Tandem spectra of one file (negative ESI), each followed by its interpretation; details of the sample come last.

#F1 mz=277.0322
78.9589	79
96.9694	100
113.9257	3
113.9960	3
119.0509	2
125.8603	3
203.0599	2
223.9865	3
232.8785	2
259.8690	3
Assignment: C6H14O10P-; most likely C6H15O10P as [M-H]-. No structure assigned. Likely class: Organic phosphoric acids and derivatives.
Assigned peaks: 78.9589 = O3P-; 96.9694 = H2O4P-
Possible structures (probability): 13% O=P(O)(O)OC(O)C(O)C(O)C(O)C(O)CO as [M-H]-; 11% Xylitol 5-phosphate, O=P(O)(O)OCC(O)C(O)C(O)CO as [M+HCOO]-; 76% none of these

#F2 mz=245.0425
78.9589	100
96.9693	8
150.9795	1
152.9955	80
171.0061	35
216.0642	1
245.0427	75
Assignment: The ion is C6H14O8P-.
Assigned peaks: 78.9589 = O3P-; 96.9693 = H2O4P-; 152.9955 = C3H6O5P-; 171.0061 = C3H8O6P-; 245.0427 = C6H14O8P- (precursor)

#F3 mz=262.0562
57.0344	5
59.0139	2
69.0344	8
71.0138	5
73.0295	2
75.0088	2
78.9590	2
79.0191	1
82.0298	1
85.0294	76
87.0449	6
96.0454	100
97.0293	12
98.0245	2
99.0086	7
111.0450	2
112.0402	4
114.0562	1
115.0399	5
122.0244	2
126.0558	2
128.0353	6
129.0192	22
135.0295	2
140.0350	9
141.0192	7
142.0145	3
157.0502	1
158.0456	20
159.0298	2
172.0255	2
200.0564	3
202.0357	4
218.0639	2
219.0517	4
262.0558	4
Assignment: C9H12NO8-; most likely C9H13NO8 as [M-H]-. No structure assigned.
Assigned peaks: 57.0344 = C3H5O-; 69.0344 = C4H5O-; 71.0138 = C3H3O2-; 85.0294 = C4H5O2-; 87.0449 = C4H7O2-; 96.0454 = C5H6NO-; 97.0293 = C5H5O2-; 99.0086 = C4H3O3-; 112.0402 = C5H6NO2-; 115.0399 = C5H7O3-; 128.0353 = C5H6NO3-; 129.0192 = C5H5O4-; 140.0350 = C6H6NO3-; 141.0192 = C6H5O4-; 158.0456 = C6H8NO4-; 262.0558 = C9H12NO8- (precursor)
Possible structures for C9H13NO8 [M-H]- (probability): 27% Ascorbalamic acid, O=C(O)C1CC(O)(C2(O)OCC(O)C2O)C(=O)N1; 5% O=C1NC(=O)C(C2OC(CO)C(O)C(O)C2O)O1; 68% none of these

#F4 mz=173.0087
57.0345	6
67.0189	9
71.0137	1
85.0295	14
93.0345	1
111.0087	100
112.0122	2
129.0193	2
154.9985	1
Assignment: C6H5O6-; most likely C6H6O6 as [M-H]-. No structure assigned. Likely class: Carboxylic acids and derivatives.
Assigned peaks: 57.0345 = C3H5O-; 67.0189 = C4H3O-; 85.0295 = C4H5O2-; 111.0087 = C5H3O3-
Possible structures (probability): 30% Aconitic acid, O=C(O)C=C(CC(=O)O)C(=O)O as [M-H]-; 6% Citric acid, O=C(O)CC(O)(CC(=O)O)C(=O)O as [M-H-H2O]-; 4% 4-hydroxy-2,6-dioxooxane-4-carboxylic acid, O=C1CC(O)(C(=O)O)CC(=O)O1 as [M-H]- (in silico); 4% 3,4-dihydroxyhexa-2,4-dienedioic acid, O=C(O)C=C(O)C(O)=CC(=O)O as [M-H]-; 4% 5-oxooxolane-2,3-dicarboxylic acid, O=C1CC(C(=O)O)C(C(=O)O)O1 as [M-H]-; 52% none of these

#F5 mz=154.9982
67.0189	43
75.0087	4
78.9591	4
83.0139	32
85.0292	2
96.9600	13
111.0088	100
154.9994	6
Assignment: C6H3O5-; most likely C6H4O5 as [M-H]-. No structure assigned.
Assigned peaks: 67.0189 = C4H3O-; 83.0139 = C4H3O2-; 111.0088 = C5H3O3-; 154.9994 = C6H3O5- (precursor)
Possible structures for C6H4O5 [M-H]- (probability): 36% 2,5-Furandicarboxylic acid, O=C(O)c1ccc(C(=O)O)o1; 21% 2-hydroxy-6-oxopyran-4-carboxylic acid, O=C(O)c1cc(O)oc(=O)c1; 7% 2,6-dioxo-3H-pyran-3-carboxylic acid, O=C1C=CC(C(=O)O)C(=O)O1; 7% 2-(2,5-dioxofuran-3-yl)acetic acid, O=C(O)CC1=CC(=O)OC1=O; 29% none of these

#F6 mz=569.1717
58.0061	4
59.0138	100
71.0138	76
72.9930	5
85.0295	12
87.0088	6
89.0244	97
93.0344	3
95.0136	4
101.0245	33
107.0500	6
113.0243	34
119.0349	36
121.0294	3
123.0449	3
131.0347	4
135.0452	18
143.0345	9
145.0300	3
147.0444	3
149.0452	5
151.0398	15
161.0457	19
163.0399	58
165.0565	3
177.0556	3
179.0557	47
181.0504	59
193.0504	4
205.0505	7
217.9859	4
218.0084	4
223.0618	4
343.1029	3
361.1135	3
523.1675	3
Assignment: The ion is C22H33O17-.
Assigned peaks: 59.0138 = C2H3O2-; 71.0138 = C3H3O2-; 72.9930 = C2HO3-; 85.0295 = C4H5O2-; 87.0088 = C3H3O3-; 89.0244 = C3H5O3-; 101.0245 = C4H5O3-; 107.0500 = C7H7O-; 113.0243 = C5H5O3-; 119.0349 = C4H7O4-; 131.0347 = C5H7O4-; 135.0452 = C8H7O2-; 143.0345 = C6H7O4-; 149.0452 = C5H9O5-; 151.0398 = C8H7O3-; 161.0457 = C6H9O5-; 163.0399 = C9H7O3-; 179.0557 = C6H11O6-; 181.0504 = C9H9O4-; 193.0504 = C10H9O4-; 205.0505 = C11H9O4-

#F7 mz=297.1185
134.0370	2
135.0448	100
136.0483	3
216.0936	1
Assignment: C11H21O9-; most likely C10H20O7 as [M+HCOO]-. No structure assigned. Another ion of the same compound would help confirm this.
Assigned peaks: 135.0448 = C8H7O2-

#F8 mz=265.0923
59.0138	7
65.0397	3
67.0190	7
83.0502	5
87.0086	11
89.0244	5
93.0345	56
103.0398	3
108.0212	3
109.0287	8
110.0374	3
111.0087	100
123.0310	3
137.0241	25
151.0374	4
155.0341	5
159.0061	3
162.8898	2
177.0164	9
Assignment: Tentative composition C10H17O8-.
Assigned peaks: 59.0138 = C2H3O2-; 67.0190 = C4H3O-; 83.0502 = C5H7O-; 87.0086 = C3H3O3-; 89.0244 = C3H5O3-; 93.0345 = C6H5O-; 109.0287 = C6H5O2-; 111.0087 = C5H3O3-; 137.0241 = C7H5O3-; 155.0341 = C7H7O4-
Possible structures for C10H18O8 [M-H]- (probability): 7% O=C(O)C1(O)CC(O)C(O)C(OCC(O)CO)C1; 6% CC1C(O)CC(O)(C(=O)O)OC1C(O)C(O)CO; 3% 2-(2,2-diethoxy-2-hydroxyethyl)-2-hydroxybutanedioic acid, CCOC(O)(CC(O)(CC(=O)O)C(=O)O)OCC; 84% none of these

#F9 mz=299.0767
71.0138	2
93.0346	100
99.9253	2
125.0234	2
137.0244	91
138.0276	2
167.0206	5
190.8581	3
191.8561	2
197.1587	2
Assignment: C13H15O8-; most likely C13H16O8 as [M-H]-. No structure assigned. Likely class: Organooxygen compounds.
Assigned peaks: 93.0346 = C6H5O-; 137.0244 = C7H5O3-
Possible structures for C13H16O8 [M-H]- (probability): 15% Benzoic acid + 1O, O-Hex, O=C(O)c1ccc(OC2OC(CO)C(O)C(O)C2O)cc1; 85% none of these

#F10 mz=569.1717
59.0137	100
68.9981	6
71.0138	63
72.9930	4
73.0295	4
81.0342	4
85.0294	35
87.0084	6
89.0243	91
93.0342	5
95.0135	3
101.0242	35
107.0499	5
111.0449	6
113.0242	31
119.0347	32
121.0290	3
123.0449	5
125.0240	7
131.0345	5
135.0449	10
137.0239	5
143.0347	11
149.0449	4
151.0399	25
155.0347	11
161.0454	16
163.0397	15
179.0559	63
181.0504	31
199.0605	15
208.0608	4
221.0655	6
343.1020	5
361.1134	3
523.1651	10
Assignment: The ion is C22H33O17-.
Assigned peaks: 59.0137 = C2H3O2-; 68.9981 = C3HO2-; 71.0138 = C3H3O2-; 72.9930 = C2HO3-; 85.0294 = C4H5O2-; 87.0084 = C3H3O3-; 89.0243 = C3H5O3-; 93.0342 = C6H5O-; 101.0242 = C4H5O3-; 107.0499 = C7H7O-; 111.0449 = C6H7O2-; 113.0242 = C5H5O3-; 119.0347 = C4H7O4-; 123.0449 = C7H7O2-; 125.0240 = C6H5O3-; 131.0345 = C5H7O4-; 135.0449 = C8H7O2-; 137.0239 = C7H5O3-; 143.0347 = C6H7O4-; 149.0449 = C5H9O5-; 151.0399 = C8H7O3-; 155.0347 = C7H7O4-; 161.0454 = C6H9O5-; 163.0397 = C9H7O3-; 179.0559 = C6H11O6-; 181.0504 = C9H9O4-; 199.0605 = C9H11O5-; 221.0655 = C8H13O7-; 343.1020 = C15H19O9-; 523.1651 = C21H31O15-

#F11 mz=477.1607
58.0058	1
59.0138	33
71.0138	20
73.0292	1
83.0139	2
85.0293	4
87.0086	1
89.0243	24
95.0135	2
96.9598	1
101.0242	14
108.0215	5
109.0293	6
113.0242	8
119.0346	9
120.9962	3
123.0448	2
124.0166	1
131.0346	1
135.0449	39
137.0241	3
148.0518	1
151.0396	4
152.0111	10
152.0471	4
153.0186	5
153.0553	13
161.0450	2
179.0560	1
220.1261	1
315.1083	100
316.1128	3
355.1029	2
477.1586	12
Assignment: The ion is C20H29O13-. Likely class: Organooxygen compounds.
Assigned peaks: 59.0138 = C2H3O2-; 71.0138 = C3H3O2-; 89.0243 = C3H5O3-; 101.0242 = C4H5O3-; 109.0293 = C6H5O2-; 113.0242 = C5H5O3-; 119.0346 = C4H7O4-; 135.0449 = C8H7O2-; 151.0396 = C8H7O3-; 153.0186 = C7H5O4-; 153.0553 = C8H9O3-; 315.1083 = C14H19O8-; 477.1586 = C20H29O13- (precursor)

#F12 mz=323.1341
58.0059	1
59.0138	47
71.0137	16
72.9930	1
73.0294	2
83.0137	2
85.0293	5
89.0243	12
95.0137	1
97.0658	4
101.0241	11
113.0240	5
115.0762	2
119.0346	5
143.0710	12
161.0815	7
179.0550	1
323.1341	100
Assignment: The ion is C13H23O9-.
Assigned peaks: 59.0138 = C2H3O2-; 71.0137 = C3H3O2-; 73.0294 = C3H5O2-; 85.0293 = C4H5O2-; 89.0243 = C3H5O3-; 97.0658 = C6H9O-; 101.0241 = C4H5O3-; 113.0240 = C5H5O3-; 115.0762 = C6H11O2-; 119.0346 = C4H7O4-; 143.0710 = C7H11O3-; 161.0815 = C7H13O4-; 323.1341 = C13H23O9- (precursor)

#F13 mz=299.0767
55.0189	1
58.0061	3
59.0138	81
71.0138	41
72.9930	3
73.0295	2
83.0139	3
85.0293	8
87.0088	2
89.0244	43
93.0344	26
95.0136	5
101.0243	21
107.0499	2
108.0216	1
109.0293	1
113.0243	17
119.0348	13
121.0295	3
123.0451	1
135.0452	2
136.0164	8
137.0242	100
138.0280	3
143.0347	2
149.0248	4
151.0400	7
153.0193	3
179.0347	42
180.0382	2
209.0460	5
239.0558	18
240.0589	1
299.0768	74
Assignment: The ion is C13H15O8-.
Assigned peaks: 59.0138 = C2H3O2-; 71.0138 = C3H3O2-; 85.0293 = C4H5O2-; 89.0244 = C3H5O3-; 93.0344 = C6H5O-; 95.0136 = C5H3O2-; 101.0243 = C4H5O3-; 113.0243 = C5H5O3-; 119.0348 = C4H7O4-; 137.0242 = C7H5O3-; 151.0400 = C8H7O3-; 179.0347 = C9H7O4-; 209.0460 = C10H9O5-; 239.0558 = C11H11O6-; 299.0768 = C13H15O8- (precursor)

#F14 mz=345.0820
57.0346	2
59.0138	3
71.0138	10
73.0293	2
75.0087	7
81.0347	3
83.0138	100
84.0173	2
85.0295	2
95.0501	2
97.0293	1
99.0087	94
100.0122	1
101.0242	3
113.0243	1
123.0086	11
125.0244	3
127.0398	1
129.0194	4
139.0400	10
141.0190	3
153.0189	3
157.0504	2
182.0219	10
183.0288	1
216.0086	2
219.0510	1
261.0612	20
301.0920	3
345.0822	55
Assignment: The ion is C14H17O10-.
Assigned peaks: 71.0138 = C3H3O2-; 75.0087 = C2H3O3-; 83.0138 = C4H3O2-; 99.0087 = C4H3O3-; 139.0400 = C7H7O3-; 261.0612 = C10H13O8-; 345.0822 = C14H17O10- (precursor)

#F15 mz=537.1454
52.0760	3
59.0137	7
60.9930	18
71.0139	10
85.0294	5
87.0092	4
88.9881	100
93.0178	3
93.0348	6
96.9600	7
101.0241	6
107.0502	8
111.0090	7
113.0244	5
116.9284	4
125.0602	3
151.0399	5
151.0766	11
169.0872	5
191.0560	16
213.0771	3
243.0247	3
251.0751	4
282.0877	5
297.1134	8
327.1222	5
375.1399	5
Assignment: Tentative composition C21H29O16-.
Assigned peaks: 59.0137 = C2H3O2-; 60.9930 = CHO3-; 71.0139 = C3H3O2-; 85.0294 = C4H5O2-; 87.0092 = C3H3O3-; 88.9881 = C2HO4-; 93.0348 = C6H5O-; 101.0241 = C4H5O3-; 107.0502 = C7H7O-; 111.0090 = C5H3O3-; 113.0244 = C5H5O3-; 151.0399 = C8H7O3-; 151.0766 = C9H11O2-; 169.0872 = C9H13O3-; 191.0560 = C7H11O6-; 297.1134 = C18H17O4-; 327.1222 = C19H19O5-

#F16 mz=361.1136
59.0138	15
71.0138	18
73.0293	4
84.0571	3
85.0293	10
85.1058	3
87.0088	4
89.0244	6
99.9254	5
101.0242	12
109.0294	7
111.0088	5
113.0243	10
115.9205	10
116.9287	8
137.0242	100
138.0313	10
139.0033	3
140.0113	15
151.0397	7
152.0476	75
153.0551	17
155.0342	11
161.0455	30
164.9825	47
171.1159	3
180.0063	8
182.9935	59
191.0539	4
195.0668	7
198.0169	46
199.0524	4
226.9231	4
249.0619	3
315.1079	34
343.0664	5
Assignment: The ion is C15H21O10-.
Assigned peaks: 59.0138 = C2H3O2-; 71.0138 = C3H3O2-; 73.0293 = C3H5O2-; 85.0293 = C4H5O2-; 89.0244 = C3H5O3-; 101.0242 = C4H5O3-; 109.0294 = C6H5O2-; 111.0088 = C5H3O3-; 113.0243 = C5H5O3-; 137.0242 = C7H5O3-; 138.0313 = C7H6O3-•; 140.0113 = C6H4O4-•; 151.0397 = C8H7O3-; 152.0476 = C8H8O3-•; 153.0551 = C8H9O3-; 155.0342 = C7H7O4-; 161.0455 = C6H9O5-; 195.0668 = C10H11O4-; 198.0169 = C8H6O6-•; 315.1079 = C14H19O8-

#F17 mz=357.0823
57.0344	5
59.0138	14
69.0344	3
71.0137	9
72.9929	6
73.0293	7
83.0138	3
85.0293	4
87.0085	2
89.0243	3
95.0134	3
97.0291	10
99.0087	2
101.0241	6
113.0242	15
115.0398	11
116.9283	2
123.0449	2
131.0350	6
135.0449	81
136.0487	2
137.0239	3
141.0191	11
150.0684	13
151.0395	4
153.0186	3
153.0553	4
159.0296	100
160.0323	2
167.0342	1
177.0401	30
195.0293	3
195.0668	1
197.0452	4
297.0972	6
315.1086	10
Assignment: C15H17O10-; most likely C15H18O10 as [M-H]-. No structure assigned.
Assigned peaks: 57.0344 = C3H5O-; 59.0138 = C2H3O2-; 71.0137 = C3H3O2-; 72.9929 = C2HO3-; 73.0293 = C3H5O2-; 97.0291 = C5H5O2-; 101.0241 = C4H5O3-; 113.0242 = C5H5O3-; 115.0398 = C5H7O3-; 131.0350 = C5H7O4-; 135.0449 = C8H7O2-; 141.0191 = C6H5O4-; 150.0684 = C9H10O2-•; 153.0553 = C8H9O3-; 159.0296 = C6H7O5-; 177.0401 = C6H9O6-; 197.0452 = C9H9O5-

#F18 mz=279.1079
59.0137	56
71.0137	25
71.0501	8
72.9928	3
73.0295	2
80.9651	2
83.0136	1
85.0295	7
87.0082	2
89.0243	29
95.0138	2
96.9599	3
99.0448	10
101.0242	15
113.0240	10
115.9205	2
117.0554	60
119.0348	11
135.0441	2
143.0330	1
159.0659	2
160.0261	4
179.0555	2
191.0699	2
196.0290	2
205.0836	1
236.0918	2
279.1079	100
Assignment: C11H19O8-; most likely C11H20O8 as [M-H]-. No structure assigned.
Assigned peaks: 59.0137 = C2H3O2-; 71.0137 = C3H3O2-; 71.0501 = C4H7O-; 72.9928 = C2HO3-; 85.0295 = C4H5O2-; 89.0243 = C3H5O3-; 99.0448 = C5H7O2-; 101.0242 = C4H5O3-; 113.0240 = C5H5O3-; 117.0554 = C5H9O3-; 119.0348 = C4H7O4-; 279.1079 = C11H19O8- (precursor)
